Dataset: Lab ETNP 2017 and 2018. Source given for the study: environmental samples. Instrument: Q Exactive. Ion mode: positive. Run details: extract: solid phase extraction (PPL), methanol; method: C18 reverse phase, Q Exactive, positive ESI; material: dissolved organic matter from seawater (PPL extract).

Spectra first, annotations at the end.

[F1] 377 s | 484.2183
33-100%	269.1178 283.1328 311.1270 325.1432 [C20H21O4+] 343.1545 [C20H23O5+] 353.1386 [C21H21O5+] 357.1334 [C20H21O6+] 371.1492 [C21H23O6+] 389.1611 [C21H25O7+ (C2H9NO3 lost)] 403.1753 [C22H27O7+ (CH7NO3 lost)] 417.1546 [C22H25O8+ (CH9NO2 lost)] 421.1922 [C18H31NO10+•] 431.1667 449.1832 [C23H29O9+ (H2O + NH3 lost)]
[F2] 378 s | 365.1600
33-100%	157.1015 [C12H13+] 199.1118 [C14H15O+] 217.1223 [C14H17O2+] 227.1074 [C15H15O2+] 241.1221 [C16H17O2+] 245.1172 [C15H17O3+] 259.1321 [C16H19O3+] 287.1281 [C17H19O4+ (C2H6O3 lost)] 301.1435 [C18H21O4+ (CH2O2 + H2O lost)] 305.1383 [C17H21O5+ (C2H4O2 lost)] 319.1541 [C18H23O5+ (CH2O2 lost)] 329.1382 [C19H21O5+ (2 H2O lost)] 347.1497 [C19H23O6+ (H2O lost)] 365.1597 [C19H25O7+ precursor]
[F3] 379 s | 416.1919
33-100%	261.1121 275.1278 [C16H19O4+] 289.1069 [C16H17O5+] 303.1226 [C17H19O5+] 307.1168 [C16H19O6+] 321.1332 [C17H21O6+ (C2H9NO3 lost)] 335.1487 [C18H23O6+ (CH7NO3 lost)] 339.1442 [C17H23O7+ (C2H7NO2 lost)] 349.1284 [C18H21O7+ (CH9NO2 lost)] 353.1600 [C18H25O7+ (CH5NO2 lost)] 363.1437 [C19H23O7+ (2 H2O + NH3 lost)] 367.1387 [C18H23O8+ (CH7NO lost)] 381.1543 [C19H25O8+ (H2O + NH3 lost)] 399.1649 [C19H27O9+ (NH3 lost)]
[F4] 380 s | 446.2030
33-100%	210.1489 [C12H20NO2+] 242.1753 [C13H24NO3+] 291.1226 333.1333 [C18H21O6+] 351.1443 [C18H23O7+ (C2H9NO3 lost)] 361.1282 [C19H21O7+ (CH11NO3 lost)] 369.2380 379.1388 [C19H23O8+ (CH9NO2 lost)] 397.1494 [C19H25O9+ (CH7NO lost)] 401.2646 411.1673 [C20H27O9+ (H2O + NH3 lost)]
8-33%	231.1018 [C14H15O3+] 273.1126 319.1178 [C17H19O6+]
[F5] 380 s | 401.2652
33-100%	114.0914 [C6H12NO+] 210.1490 [C12H20NO2+] 242.1752 [C13H24NO3+] 369.2388 [C19H33N2O5+ (CH4O lost)]
8-33%	100.1121 [C6H14N+] 111.0441 [C6H7O2+] 129.0910 [C7H13O2+] 146.1176 [C7H16NO2+] 182.1540 [C11H20NO+] 228.1596 [C12H22NO3+] 259.2015 [C13H27N2O3+] 337.2122 [C18H29N2O4+ (C2H8O2 lost)] 401.2648 [C20H37N2O6+ precursor]
0-8%	128.0707 [C6H10NO2+]
[F6] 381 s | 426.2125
33-100%	313.1433 [C19H21O4+] 331.1542 [C19H23O5+ (C2H9NO3 lost)] 345.1704 [C20H25O5+ (CH7NO3 lost)] 359.1495 [C20H23O6+ (CH9NO2 lost)] 363.1813 [C20H27O6+ (CH5NO2 lost)] 373.1649 [C21H25O6+ (2 H2O + NH3 lost)] 377.1641 391.1365 391.1760 [C21H27O7+ (H2O + NH3 lost)] 409.1933
8-33%	285.1485 [C18H21O3+] 345.1329 [C19H21O6+ (C2H11NO2 lost)] 363.1434 [C19H23O7+ (C2H9NO lost)] 409.1465
[F7] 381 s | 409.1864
33-100%	229.1221 [C15H17O2+] 239.1076 253.1223 257.1170 [C16H17O3+] 271.0977 271.1311 285.1481 [C18H21O3+] 299.1279 [C18H19O4+] 313.1432 [C19H21O4+ (C2H8O4 lost)] 317.1388 [C18H21O5+ (C3H8O3 lost)] 331.1175 [C18H19O6+ (C3H10O2 lost)] 331.1543 [C19H23O5+ (C2H6O3 lost)] 359.1506 [C20H23O6+ (CH6O2 lost)] 391.1765 [C21H27O7+ (H2O lost)]
[F8] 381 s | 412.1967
33-100%	271.1330 [C17H19O3+] 299.1275 [C18H19O4+] 317.1383 [C18H21O5+ (C2H9NO3 lost)] 331.1541 [C19H23O5+ (CH7NO3 lost)] 345.1335 [C19H21O6+ (CH9NO2 lost)] 349.1651 [C19H25O6+ (CH5NO2 lost)] 359.1490 [C20H23O6+ (2 H2O + NH3 lost)] 363.1442 [C19H23O7+ (CH7NO lost)] 377.1593 [C20H25O7+ (H2O + NH3 lost)] 395.1722 [C20H27O8+ (NH3 lost)]
8-33%	289.1432 [C17H21O4+] 303.1226 [C17H19O5+] 313.1430 [C19H21O4+ (CH9NO4 lost)] 335.1494 [C18H23O6+ (C2H7NO2 lost)]
[F9] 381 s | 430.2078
33-100%	229.1230 [C15H17O2+] 257.1173 289.1433 [C17H21O4+] 303.1225 [C17H19O5+] 317.1384 [C18H21O5+] 321.1332 [C17H21O6+] 335.1124 [C17H19O7+ (C3H13NO2 lost)] 335.1490 [C18H23O6+ (C2H9NO3 lost)] 345.1336 [C19H21O6+ (CH11NO3 lost)] 349.1648 [C19H25O6+ (CH7NO3 lost)] 363.1440 [C19H23O7+ (CH9NO2 lost)] 377.1595 [C20H25O7+ (2 H2O + NH3 lost)] 381.1581 395.1706 [C20H27O8+ (H2O + NH3 lost)]
[F10] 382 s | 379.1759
33-100%	213.1277 [C15H17O+] 227.1066 [C15H15O2+] 241.1220 [C16H17O2+] 255.1382 [C17H19O2+] 259.1326 [C16H19O3+] 273.1474 [C17H21O3+] 283.1332 [C18H19O3+ (C2H8O4 lost)] 287.1278 [C17H19O4+ (C3H8O3 lost)] 301.1435 [C18H21O4+ (C2H6O3 lost)] 315.1588 [C19H23O4+ (CH2O2 + H2O lost)] 319.1550 [C18H23O5+ (C2H4O2 lost)] 343.1541 [C20H23O5+ (2 H2O lost)] 361.1655 [C20H25O6+ (H2O lost)] 379.1763 [C20H27O7+ precursor]
[F11] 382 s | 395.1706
33-100%	211.1119 [C15H15O+] 229.1226 [C15H17O2+] 253.1221 [C17H17O2+] 257.1172 [C16H17O3+] 271.1330 [C17H19O3+] 285.1122 [C17H17O4+] 285.1483 [C18H21O3+] 289.1433 [C17H21O4+] 299.1278 [C18H19O4+ (C2H8O4 lost)] 317.1386 [C18H21O5+ (C2H6O3 lost)] 331.1539 [C19H23O5+ (CH2O2 + H2O lost)] 345.1332 [C19H21O6+ (CH6O2 lost)] 377.1603 [C20H25O7+ (H2O lost)] 395.1707 [C20H27O8+ precursor]
[F12] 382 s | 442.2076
33-100%	114.0915 170.1541 [C10H20NO+] 210.1490 [C12H20NO2+] 287.1278 301.1431 [C18H21O4+] 329.1381 [C19H21O5+] 347.1492 [C19H23O6+ (C2H9NO3 lost)] 361.1652 [C20H25O6+ (CH7NO3 lost)] 375.1440 [C20H23O7+ (CH9NO2 lost)] 379.1780 389.1577 [C21H25O7+ (2 H2O + NH3 lost)] 393.1573 407.1705 [C21H27O8+ (H2O + NH3 lost)] 425.1859
[F13] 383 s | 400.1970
33-100%	259.1327 [C16H19O3+] 287.1278 [C17H19O4+] 305.1381 [C17H21O5+ (C2H9NO3 lost)] 319.1541 [C18H23O5+ (CH7NO3 lost)] 323.1491 [C17H23O6+ (C2H7NO2 lost)] 333.1331 [C18H21O6+ (CH9NO2 lost)] 337.1645 [C18H25O6+ (CH5NO2 lost)] 347.1488 [C19H23O6+ (2 H2O + NH3 lost)] 351.1443 [C18H23O7+ (CH7NO lost)] 365.1598 [C19H25O7+ (H2O + NH3 lost)] 383.1711 [C19H27O8+ (NH3 lost)]
8-33%	245.1171 273.1124 [C16H17O4+] 291.1222 [C16H19O5+]
[F14] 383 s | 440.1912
33-100%	299.1275 [C18H19O4+] 317.1380 [C18H21O5+] 327.1224 [C19H19O5+] 327.1594 [C20H23O4+] 345.1336 [C19H21O6+ (C2H9NO3 lost)] 359.1494 [C20H23O6+ (CH7NO3 lost)] 363.1446 [C19H23O7+ (C2H7NO2 lost)] 373.1259 377.1598 [C20H25O7+ (CH5NO2 lost)] 387.1847 391.1365 405.1542 [C21H25O8+ (H2O + NH3 lost)] 405.1929 423.1612
[F15] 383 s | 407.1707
33-100%	241.1221 [C16H17O2+] 269.1175 [C17H17O3+] 283.1329 [C18H19O3+] 329.1383 [C19H21O5+ (C2H6O3 lost)] 357.1337 [C20H21O6+ (CH6O2 lost)] 375.1451 [C20H23O7+ (CH4O lost)] 389.1554 407.1700 [C21H27O8+ precursor]
8-33%	227.1074 [C15H15O2+] 255.1381 [C17H19O2+] 297.1123 [C18H17O4+] 301.1435 [C18H21O4+] 311.1272 [C19H19O4+ (C2H8O4 lost)] 347.1499 [C19H23O6+ (C2H4O2 lost)]
[F16] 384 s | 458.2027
33-100%	257.1175 285.1120 303.1223 317.1382 [C18H21O5+] 331.1173 [C18H19O6+] 345.1337 [C19H21O6+] 345.1705 [C20H25O5+] 349.1281 [C18H21O7+] 363.1438 [C19H23O7+ (C2H9NO3 lost)] 377.1601 [C20H25O7+ (CH7NO3 lost)] 391.1361 405.1474 409.1488 [C20H25O9+ (CH7NO lost)] 423.1599
[F17] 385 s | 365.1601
33-100%	199.1119 [C14H15O+] 217.1223 [C14H17O2+] 227.1067 [C15H15O2+] 241.1225 [C16H17O2+] 245.1171 [C15H17O3+] 259.1331 [C16H19O3+] 269.1174 [C17H17O3+ (C2H8O4 lost)] 287.1278 [C17H19O4+ (C2H6O3 lost)] 301.1433 [C18H21O4+ (CH2O2 + H2O lost)] 305.1385 [C17H21O5+ (C2H4O2 lost)] 319.1544 [C18H23O5+ (CH2O2 lost)] 329.1379 [C19H21O5+ (2 H2O lost)] 347.1487 [C19H23O6+ (H2O lost)] 365.1601 [C19H25O7+ precursor]
[F18] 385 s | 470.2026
33-100%	170.1541 [C10H20NO+] 171.1576 198.1490 [C11H20NO2+] 199.1522 210.1493 [C12H20NO2+] 211.1524 375.1436 [C20H23O7+ (C2H9NO3 lost)] 425.3203 435.1573
8-33%	338.2156 357.1331 [C20H21O6+] 403.1325 417.2006 [C19H31NO9+•] 421.1445
[F19] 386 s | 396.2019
33-100%	315.1588 [C19H23O4+ (CH7NO3 lost)] 343.1542 [C20H23O5+ (2 H2O + NH3 lost)] 361.1652 [C20H25O6+ (H2O + NH3 lost)] 379.1760 [C20H27O7+ (NH3 lost)]
8-33%	255.1384 [C17H19O2+] 269.1534 [C18H21O2+] 283.1328 [C18H19O3+] 297.1487 [C19H21O3+ (CH9NO4 lost)] 301.1432 [C18H21O4+ (C2H9NO3 lost)] 333.1327 [C18H21O6+ (C2H9NO lost)] 333.1699 [C19H25O5+ (CH5NO2 lost)] 347.1498 [C19H23O6+ (CH7NO lost)] 361.1272 379.1373
[F20] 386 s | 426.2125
33-100%	285.1484 [C18H21O3+] 313.1433 [C19H21O4+] 327.1592 [C20H23O4+ (CH9NO4 lost)] 331.1167 [C18H19O6+ (C3H13NO2 lost)] 331.1544 [C19H23O5+ (C2H9NO3 lost)] 345.1703 [C20H25O5+ (CH7NO3 lost)] 359.1495 [C20H23O6+ (CH9NO2 lost)] 363.1815 [C20H27O6+ (CH5NO2 lost)] 373.1649 [C21H25O6+ (2 H2O + NH3 lost)] 377.1634 391.1367 391.1763 [C21H27O7+ (H2O + NH3 lost)] 409.1471 409.1928

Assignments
F1 (484.2183): Composition C23H34NO10+; not identified further.
F2 (365.1600): Composition C19H25O7+; not identified further.
F3 (416.1919): Ion C19H30NO9+, likely [M+NH4]+ of C19H26O9; structure open.
F4 (446.2030): Composition C20H32NO10+; not identified further.
F5 (401.2652): Ion C20H37N2O6+, likely [M+H]+ of C20H36N2O6; structure open. Likely class: Fatty Acyls.
Structure candidates for C20H36N2O6 [M+H]+, most likely first: COC(=O)CCCCC(=O)NCCCCCCNC(=O)CCCCC(=O)OC 24%; O=C(O)CCCCCC(=O)NCCCCCCNC(=O)CCCCCC(=O)O 3%; none of these 73%
F6 (426.2125): Ion C21H32NO8+, likely [M+NH4]+ of C21H28O8; structure open.
F7 (409.1864): Ion C21H29O8+, likely [M+H]+ of C21H28O8; structure open.
F8 (412.1967): Ion C20H30NO8+, likely [M+NH4]+ of C20H26O8; structure open.
F9 (430.2078): Ion C20H32NO9+, likely [M+NH4]+ of C20H28O9; structure open.
F10 (379.1759): Composition C20H27O7+; not identified further.
F11 (395.1706): Ion C20H27O8+, likely [M+H]+ of C20H26O8; structure open.
F12 (442.2076): Composition C21H32NO9+; not identified further.
F13 (400.1970): Ion C19H30NO8+, likely [M+NH4]+ of C19H26O8; structure open.
F14 (440.1912): Ion C21H30NO9+, likely [M+NH4]+ of C21H26O9; structure open.
F15 (407.1707): Ion C21H27O8+, likely [M+H]+ of C21H26O8; structure open.
F16 (458.2027): Ion C21H32NO10+, likely [M+NH4]+ of C21H28O10; structure open.
F17 (365.1601): Composition C19H25O7+; not identified further.
F18 (470.2026): Composition C22H32NO10+; not identified further.
F19 (396.2019): Ion C20H30NO7+, likely [M+NH4]+ of C20H26O7; structure open.
F20 (426.2125): Ion C21H32NO8+, likely [M+NH4]+ of C21H28O8; structure open.
